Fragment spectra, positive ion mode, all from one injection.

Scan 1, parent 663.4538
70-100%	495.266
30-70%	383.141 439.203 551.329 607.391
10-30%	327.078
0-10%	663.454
C42H63O4P, seen as [M+H]+. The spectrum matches Tris(2,4-di-tert-butylphenyl)phosphate, CC(C)(C)c1ccc(OP(=O)(Oc2ccc(C(C)(C)C)cc2C(C)(C)C)Oc2ccc(C(C)(C)C)cc2C(C)(C)C)c(C(C)(C)C)c1 (MSI level 2). (Organic acids and derivatives > Organic phosphoric acids and derivatives). RT 7.7 min.
Peak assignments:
  383.141 = C22H24O4P+
  439.203 = C26H32O4P+
  495.266 = C30H40O4P+
  551.329 = C34H48O4P+
  607.391 = C38H56O4P+ (C4H8 lost)
  663.454 = C42H64O4P+ (precursor)

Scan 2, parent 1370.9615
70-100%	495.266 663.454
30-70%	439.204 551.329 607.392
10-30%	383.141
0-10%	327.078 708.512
No annotation. RT 7.7 min.

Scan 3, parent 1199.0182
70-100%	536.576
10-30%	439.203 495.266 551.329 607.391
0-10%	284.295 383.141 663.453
No annotation. RT 7.7 min.

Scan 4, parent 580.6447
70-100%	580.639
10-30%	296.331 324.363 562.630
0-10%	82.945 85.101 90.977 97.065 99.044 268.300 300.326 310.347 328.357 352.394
No annotation. RT 7.7 min.

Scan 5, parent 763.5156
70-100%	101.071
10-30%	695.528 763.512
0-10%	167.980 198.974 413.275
No annotation. RT 7.7 min.

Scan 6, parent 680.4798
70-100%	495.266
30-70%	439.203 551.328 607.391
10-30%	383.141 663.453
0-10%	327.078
Tris(2,4-di-tert-butylphenyl)phosphate, CC(C)(C)c1ccc(OP(=O)(Oc2ccc(C(C)(C)C)cc2C(C)(C)C)Oc2ccc(C(C)(C)C)cc2C(C)(C)C)c(C(C)(C)C)c1 or a close isomer (C42H63O4P, [M+NH4]+). Class: Organic phosphoric acids and derivatives. Estimated probability 0.92. RT 7.7 min.
Peak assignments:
  327.078 = C18H16O4P+
  383.141 = C22H24O4P+
  439.203 = C26H32O4P+
  495.266 = C30H40O4P+
  551.328 = C34H48O4P+
  607.391 = C38H56O4P+ (C4H11N lost)
  663.453 = C42H64O4P+ (NH3 lost)
Ranked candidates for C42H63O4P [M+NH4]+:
  Tris(2,4-di-tert-butylphenyl)phosphate, CC(C)(C)c1ccc(OP(=O)(Oc2ccc(C(C)(C)C)cc2C(C)(C)C)Oc2ccc(C(C)(C)C)cc2C(C)(C)C)c(C(C)(C)C)c1, p=0.42
  not listed, p=0.58

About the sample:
Organism or sample type: Marinobacter
Instrument: Q Exactive
Preparation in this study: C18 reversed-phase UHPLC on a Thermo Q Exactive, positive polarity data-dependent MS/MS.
Treatment: iron 3 mM
Study: Bacterial inhibitory zone exp 20190118
MassIVE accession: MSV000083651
